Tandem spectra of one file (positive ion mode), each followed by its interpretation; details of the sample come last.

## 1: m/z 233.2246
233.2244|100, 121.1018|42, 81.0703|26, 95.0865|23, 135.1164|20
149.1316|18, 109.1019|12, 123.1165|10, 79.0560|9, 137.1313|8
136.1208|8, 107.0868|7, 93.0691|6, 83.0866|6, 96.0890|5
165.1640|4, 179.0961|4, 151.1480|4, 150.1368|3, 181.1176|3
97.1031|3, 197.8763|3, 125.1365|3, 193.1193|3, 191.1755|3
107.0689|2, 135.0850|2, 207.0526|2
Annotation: Ion formula C17H29+; adduct and structure open. Confidence 1.00. Retention 5.7 min.
Assigned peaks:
  79.0560 = C6H7+ (loss of C11H22)
  81.0703 = C6H9+ (loss of C11H20)
  83.0866 = C6H11+ (loss of C11H18)
  93.0691 = C7H9+ (loss of C10H20)
  95.0865 = C7H11+ (loss of C10H18)
  97.1031 = C7H13+ (loss of C10H16)
  107.0868 = C8H11+ (loss of C9H18)
  109.1019 = C8H13+ (loss of C9H16)
  121.1018 = C9H13+ (loss of C8H16)
  123.1165 = C9H15+ (loss of C8H14)
  135.1164 = C10H15+ (loss of C7H14)
  137.1313 = C10H17+ (loss of C7H12)
  149.1316 = C11H17+ (loss of C6H12)
  151.1480 = C11H19+ (loss of C6H10)
  165.1640 = C12H21+ (loss of C5H8)
  233.2244 = precursor
Ranked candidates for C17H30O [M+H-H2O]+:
  0.13 heptadeca-7,9,12-trien-6-ol, CCCCC=CCC=CC=CC(O)CCCCC
  0.04 C=CCCCCCC(O)C=CC=CCCCCC (in silico)
  0.83 not listed

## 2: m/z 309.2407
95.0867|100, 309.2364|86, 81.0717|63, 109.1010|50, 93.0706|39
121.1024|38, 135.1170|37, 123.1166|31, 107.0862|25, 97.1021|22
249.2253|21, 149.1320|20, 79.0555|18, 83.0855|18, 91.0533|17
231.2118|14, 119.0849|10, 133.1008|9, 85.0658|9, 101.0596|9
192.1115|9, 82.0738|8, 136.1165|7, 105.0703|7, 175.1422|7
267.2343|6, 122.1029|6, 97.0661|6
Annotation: Level 3: related to FA 20:3, with +O -CH2 (+1.9793 Da). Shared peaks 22, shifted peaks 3. Formula C19H32O3, [M+H]+. The scaffold is a hypothesis. Retention 5.7 min.
Assigned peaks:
  79.0555 = C6H7+
  81.0717 = C6H9+
  83.0855 = C6H11+
  85.0658 = C5H9O+
  91.0533 = C7H7+
  93.0706 = C7H9+
  95.0867 = C7H11+
  97.0661 = C6H9O+
  97.1021 = C7H13+
  101.0596 = C5H9O2+
  105.0703 = C8H9+
  107.0862 = C8H11+
  109.1010 = C8H13+
  119.0849 = C9H11+ (loss of C10H22O3)
  121.1024 = C9H13+ (loss of C10H20O3)
  123.1166 = C9H15+ (loss of C10H18O3)
  133.1008 = C10H13+ (loss of C9H20O3)
  135.1170 = C10H15+ (loss of C9H18O3)
  149.1320 = C11H17+ (loss of C8H16O3)

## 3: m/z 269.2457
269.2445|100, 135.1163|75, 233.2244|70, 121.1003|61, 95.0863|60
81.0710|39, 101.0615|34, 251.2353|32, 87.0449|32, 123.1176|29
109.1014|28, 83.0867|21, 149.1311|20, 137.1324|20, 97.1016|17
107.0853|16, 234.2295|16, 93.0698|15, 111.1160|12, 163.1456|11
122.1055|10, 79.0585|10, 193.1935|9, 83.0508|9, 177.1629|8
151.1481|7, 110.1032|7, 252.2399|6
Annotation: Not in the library, but it fragments like Lactobacillic acid (CCCCCCC1CC1CCCCCCCCCC(=O)O) offset by -28.0313 = -C2H4. (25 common, 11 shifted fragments) So [M+H]+ of C17H32O2. The formula is firmer than the structure. Retention 5.7 min.
Assigned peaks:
  81.0710 = C6H9+ (loss of C11H24O2)
  83.0508 = C5H7O+ (loss of C12H26O)
  83.0867 = C6H11+ (loss of C11H22O2)
  87.0449 = C4H7O2+ (loss of C13H26)
  93.0698 = C7H9+ (loss of C10H24O2)
  95.0863 = C7H11+ (loss of C10H22O2)
  97.1016 = C7H13+ (loss of C10H20O2)
  101.0615 = C5H9O2+ (loss of C12H24)
  107.0853 = C8H11+ (loss of C9H22O2)
  109.1014 = C8H13+ (loss of C9H20O2)
  111.1160 = C8H15+ (loss of C9H18O2)
  121.1003 = C9H13+ (loss of C8H20O2)
  123.1176 = C9H15+ (loss of C8H18O2)
  135.1163 = C10H15+ (loss of C7H18O2)
  137.1324 = C10H17+ (loss of C7H16O2)
  151.1481 = C11H19+ (loss of C6H14O2)
  233.2244 = C17H29+ (loss of 2 H2O)
  251.2353 = C17H31O+ (loss of H2O)
  269.2445 = precursor

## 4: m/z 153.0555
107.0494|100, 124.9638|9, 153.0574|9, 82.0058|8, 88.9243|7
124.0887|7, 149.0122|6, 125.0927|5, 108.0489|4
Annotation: C8H9O3+; most likely C8H8O3 as [M+H]+. No structure assigned. Confidence 0.96. Retention 1.4 min.
Assigned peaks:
  107.0494 = C7H7O+ (loss of CH2O2)
Ranked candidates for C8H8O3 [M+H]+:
  0.23 2-Hydroxyphenylacetic acid, O=C(O)Cc1ccccc1O
  0.04 4-hydroxyphenylacetic acid, O=C(O)Cc1ccc(O)cc1
  0.73 not listed

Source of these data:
Source: Homo sapiens
Acquired on: impact
Study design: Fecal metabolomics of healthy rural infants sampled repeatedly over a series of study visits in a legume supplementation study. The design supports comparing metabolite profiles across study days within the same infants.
Extract: ethanol-water (9:1)
Method: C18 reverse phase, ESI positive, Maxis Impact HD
Time: day 18
Clinical group: healthy
Material: feces
Data set: Malawi Legume Study
